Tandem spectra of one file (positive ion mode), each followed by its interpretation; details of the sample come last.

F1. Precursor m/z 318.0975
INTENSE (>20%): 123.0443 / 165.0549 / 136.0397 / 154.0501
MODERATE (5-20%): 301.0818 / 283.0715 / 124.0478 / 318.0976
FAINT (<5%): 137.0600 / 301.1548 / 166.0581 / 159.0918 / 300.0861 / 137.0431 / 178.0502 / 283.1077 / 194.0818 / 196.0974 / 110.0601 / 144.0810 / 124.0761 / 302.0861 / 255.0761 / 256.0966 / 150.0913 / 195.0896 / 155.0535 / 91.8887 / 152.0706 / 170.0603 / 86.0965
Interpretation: C16H16NO6+; most likely C16H15NO6 as [M+H]+. No structure assigned. Class: Benzene and substituted derivatives. RT = 2.9 min.
Annotated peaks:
- 318.0976: precursor
- 165.0549: C9H9O3+
- 154.0501: C7H8NO3+
- 137.0600: C8H9O2+
- 136.0397: C7H6NO2+
- 123.0443: C7H7O2+
Chance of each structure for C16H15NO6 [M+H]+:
- O=C(CCc1ccc(O)c(O)c1)Nc1ccc(O)cc1C(=O)O 0.15
- not listed 0.85

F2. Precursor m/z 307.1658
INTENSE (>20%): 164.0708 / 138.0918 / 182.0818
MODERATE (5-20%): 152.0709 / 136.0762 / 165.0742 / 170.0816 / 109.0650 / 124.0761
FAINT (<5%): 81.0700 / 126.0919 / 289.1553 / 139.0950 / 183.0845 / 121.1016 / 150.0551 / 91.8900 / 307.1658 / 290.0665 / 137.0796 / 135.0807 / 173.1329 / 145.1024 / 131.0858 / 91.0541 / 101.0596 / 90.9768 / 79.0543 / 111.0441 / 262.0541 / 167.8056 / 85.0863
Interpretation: Ion formula C16H23N2O4+; adduct and structure open. RT = 2.8 min.
Annotated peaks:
- 307.1658: precursor
- 182.0818: C9H12NO3+
- 170.0816: C8H12NO3+
- 164.0708: C9H10NO2+
- 152.0709: C8H10NO2+
- 138.0918: C8H12NO+
- 136.0762: C8H10NO+
- 126.0919: C7H12NO+
- 124.0761: C7H10NO+
- 109.0650: C7H9O+
- 81.0700: C6H9+

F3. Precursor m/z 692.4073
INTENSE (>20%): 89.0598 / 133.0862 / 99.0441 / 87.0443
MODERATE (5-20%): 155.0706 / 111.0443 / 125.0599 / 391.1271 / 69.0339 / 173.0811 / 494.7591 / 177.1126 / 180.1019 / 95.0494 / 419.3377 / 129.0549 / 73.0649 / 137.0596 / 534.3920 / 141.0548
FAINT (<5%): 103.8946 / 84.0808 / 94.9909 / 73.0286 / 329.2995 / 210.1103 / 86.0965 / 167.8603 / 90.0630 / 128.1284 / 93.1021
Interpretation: C30H62NO16+; most likely C30H58O16 as [M+NH4]+. No structure assigned. RT = 2.8 min.
Annotated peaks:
- 419.3377: C23H47O6+
- 180.1019: C10H14NO2+
- 177.1126: C8H17O4+
- 173.0811: C8H13O4+
- 155.0706: C8H11O3+
- 141.0548: C7H9O3+
- 137.0596: C8H9O2+
- 133.0862: C6H13O3+
- 129.0549: C6H9O3+
- 125.0599: C7H9O2+
- 111.0443: C6H7O2+
- 99.0441: C5H7O2+
- 95.0494: C6H7O+
- 89.0598: C4H9O2+
- 87.0443: C4H7O2+
- 73.0649: C4H9O+
- 73.0286: C3H5O2+
- 69.0339: C4H5O+

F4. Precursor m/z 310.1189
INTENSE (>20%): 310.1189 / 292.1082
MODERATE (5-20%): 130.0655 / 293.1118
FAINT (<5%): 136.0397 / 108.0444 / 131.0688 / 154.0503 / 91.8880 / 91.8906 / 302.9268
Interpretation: C17H16N3O3+; most likely C17H15N3O3 as [M+H]+. No structure assigned. RT = 2.8 min.
Annotated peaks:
- 310.1189: precursor
- 292.1082: C17H14N3O2+ (H2O lost)
- 136.0397: C7H6NO2+
- 130.0655: C9H8N+
- 108.0444: C6H6NO+

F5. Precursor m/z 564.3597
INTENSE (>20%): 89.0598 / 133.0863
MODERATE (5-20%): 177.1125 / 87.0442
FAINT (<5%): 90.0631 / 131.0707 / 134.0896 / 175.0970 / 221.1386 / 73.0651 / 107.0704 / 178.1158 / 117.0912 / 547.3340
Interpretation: C24H50O13, seen as [M+NH4]+. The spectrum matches dodecaethylene glycol, OCCOCCOCCOCCOCCOCCOCCOCCOCCOCCOCCOCCO (MSI level 2). (Organooxygen compounds). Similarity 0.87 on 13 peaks. RT = 2.7 min.
Annotated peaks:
- 547.3340: C24H51O13+ (NH3 lost)
- 221.1386: C10H21O5+ from *CCOCCOCCOCCOCCO
- 177.1125: C8H17O4+ from *CCOCCOCCOCCO
- 175.0970: C8H15O4+
- 133.0863: C6H13O3+ from *CCOCCOCCO
- 131.0707: C6H11O3+
- 117.0912: C6H13O2+
- 89.0598: C4H9O2+ from *CCOCCO
- 87.0442: C4H7O2+
- 73.0651: C4H9O+

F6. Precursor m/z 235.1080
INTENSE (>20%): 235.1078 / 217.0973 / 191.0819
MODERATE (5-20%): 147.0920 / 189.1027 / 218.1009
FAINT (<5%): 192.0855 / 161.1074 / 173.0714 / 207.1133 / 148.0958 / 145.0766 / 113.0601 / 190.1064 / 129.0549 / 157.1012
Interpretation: Ion formula C12H15N2O3+; adduct and structure open. RT = 2.8 min.
Annotated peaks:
- 235.1078: precursor
- 217.0973: C12H13N2O2+ (H2O lost)
- 191.0819: C10H11N2O2+ (C2H4O lost)
- 189.1027: C11H13N2O+ (CH2O2 lost)
- 161.1074: C10H13N2+ (C2H2O3 lost)
- 147.0920: C9H11N2+ (C3H4O3 lost)

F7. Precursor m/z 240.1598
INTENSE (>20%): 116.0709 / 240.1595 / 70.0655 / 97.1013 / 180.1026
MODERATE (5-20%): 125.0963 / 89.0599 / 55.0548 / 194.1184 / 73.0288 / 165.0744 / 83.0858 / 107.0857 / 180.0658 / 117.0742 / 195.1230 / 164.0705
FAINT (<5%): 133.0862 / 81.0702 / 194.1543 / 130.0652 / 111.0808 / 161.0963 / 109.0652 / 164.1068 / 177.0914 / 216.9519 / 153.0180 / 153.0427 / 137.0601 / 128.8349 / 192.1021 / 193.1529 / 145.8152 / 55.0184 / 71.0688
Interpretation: Ion formula C13H22NO3+; adduct and structure open. Class: Carboxylic acids and derivatives. RT = 2.8 min.
Annotated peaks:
- 240.1595: precursor
- 194.1543: C12H20NO+ (CH2O2 lost)
- 194.1184: C11H16NO2+ (C2H6O lost)
- 180.1026: C10H14NO2+ (C3H8O lost)
- 125.0963: C8H13O+
- 116.0709: C5H10NO2+
- 107.0857: C8H11+
- 97.1013: C7H13+
- 83.0858: C6H11+
- 81.0702: C6H9+
- 73.0288: C3H5O2+
- 70.0655: C4H8N+
- 55.0548: C4H7+

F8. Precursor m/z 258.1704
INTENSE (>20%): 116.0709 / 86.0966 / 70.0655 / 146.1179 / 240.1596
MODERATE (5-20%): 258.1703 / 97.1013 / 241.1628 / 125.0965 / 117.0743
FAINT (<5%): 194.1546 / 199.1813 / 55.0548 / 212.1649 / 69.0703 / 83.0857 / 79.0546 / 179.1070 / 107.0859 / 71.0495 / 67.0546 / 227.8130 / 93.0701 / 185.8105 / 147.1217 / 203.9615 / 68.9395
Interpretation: C13H24NO4+; most likely C13H23NO4 as [M+H]+. No structure assigned. Class: Carboxylic acids and derivatives. RT = 2.9 min.
Annotated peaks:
- 258.1703: precursor
- 240.1596: C13H22NO3+ (H2O lost)
- 194.1546: C12H20NO+ (CH2O2 + H2O lost)
- 146.1179: C7H16NO2+
- 125.0965: C8H13O+
- 116.0709: C5H10NO2+
- 97.1013: C7H13+
- 86.0966: C5H12N+
- 70.0655: C4H8N+
- 55.0548: C4H7+
Chance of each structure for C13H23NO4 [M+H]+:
- CCCCCC(O)CC(=O)N1CCCC1C(=O)O (in silico) 0.15
- not listed 0.85

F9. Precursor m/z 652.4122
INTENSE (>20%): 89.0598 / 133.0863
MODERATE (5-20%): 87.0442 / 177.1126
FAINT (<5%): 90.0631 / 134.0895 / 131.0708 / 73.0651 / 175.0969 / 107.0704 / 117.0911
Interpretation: Level 3: C28H58O15 | [M+NH4]+ | HO-PEG14-OH or isomer | OCCOCCOCCOCCOCCOCCOCCOCCOCCOCCOCCOCCOCCOCCO. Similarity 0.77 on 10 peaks. RT = 2.8 min.
Annotated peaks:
- 177.1126: C8H17O4+
- 175.0969: C8H15O4+
- 133.0863: C6H13O3+
- 131.0708: C6H11O3+
- 117.0911: C6H13O2+
- 89.0598: C4H9O2+
- 87.0442: C4H7O2+
- 73.0651: C4H9O+

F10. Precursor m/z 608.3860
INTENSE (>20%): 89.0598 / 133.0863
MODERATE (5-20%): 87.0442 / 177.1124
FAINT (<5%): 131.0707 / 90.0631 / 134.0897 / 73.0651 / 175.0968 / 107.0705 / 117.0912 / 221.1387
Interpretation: Tentative: HO-PEG13-OH (C26H54O14, [M+NH4]+), OCCOCCOCCOCCOCCOCCOCCOCCOCCOCCOCCOCCOCCO, or a close isomer. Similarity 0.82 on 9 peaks. RT = 2.8 min.
Annotated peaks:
- 221.1387: C10H21O5+
- 177.1124: C8H17O4+
- 133.0863: C6H13O3+
- 117.0912: C6H13O2+
- 89.0598: C4H9O2+
- 87.0442: C4H7O2+
- 73.0651: C4H9O+

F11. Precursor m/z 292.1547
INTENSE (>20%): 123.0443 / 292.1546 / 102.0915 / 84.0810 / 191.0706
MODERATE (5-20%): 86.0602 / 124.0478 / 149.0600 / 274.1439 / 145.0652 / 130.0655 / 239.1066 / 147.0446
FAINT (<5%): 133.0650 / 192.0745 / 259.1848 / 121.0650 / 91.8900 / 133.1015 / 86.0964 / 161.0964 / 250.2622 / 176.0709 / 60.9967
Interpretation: Ion formula C16H22NO4+; adduct and structure open. RT = 2.7 min.
Annotated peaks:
- 292.1546: precursor
- 274.1439: C16H20NO3+ (H2O lost)
- 239.1066: C16H15O2+ (2 H2O + NH3 lost)
- 191.0706: C11H11O3+
- 149.0600: C9H9O2+
- 147.0446: C9H7O2+
- 145.0652: C10H9O+
- 133.0650: C9H9O+
- 130.0655: C9H8N+
- 123.0443: C7H7O2+
- 121.0650: C8H9O+
- 102.0915: C5H12NO+
- 86.0602: C4H8NO+
- 84.0810: C5H10N+

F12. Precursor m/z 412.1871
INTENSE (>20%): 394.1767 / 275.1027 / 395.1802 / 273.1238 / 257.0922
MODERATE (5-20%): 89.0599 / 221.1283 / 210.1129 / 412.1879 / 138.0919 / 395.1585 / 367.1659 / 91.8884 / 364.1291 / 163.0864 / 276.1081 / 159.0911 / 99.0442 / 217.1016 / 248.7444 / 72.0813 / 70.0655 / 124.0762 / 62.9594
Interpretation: Ion formula C22H26N3O5+; adduct and structure open. RT = 2.9 min.
Annotated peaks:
- 412.1879: precursor
- 394.1767: C22H24N3O4+ (H2O lost)
- 367.1659: C21H23N2O4+ (CH3NO lost)
- 364.1291: C20H18N3O4+ (C2H8O lost)
- 275.1027: C14H15N2O4+
- 273.1238: C15H17N2O3+
- 257.0922: C14H13N2O3+
- 221.1283: C12H17N2O2+
- 217.1016: C17H13+
- 210.1129: C11H16NO3+
- 163.0864: C9H11N2O+
- 159.0911: C10H11N2+
- 138.0919: C8H12NO+
- 124.0762: C7H10NO+
- 99.0442: C5H7O2+
- 72.0813: C4H10N+
- 70.0655: C4H8N+

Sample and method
Organism or sample type: Homo sapiens
Instrument: Q Exactive
Preparation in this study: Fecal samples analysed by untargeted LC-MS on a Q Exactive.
Material: feces
Clinical group: inflammatory bowel disease
Project: IBD Stool Samples Metabolomics
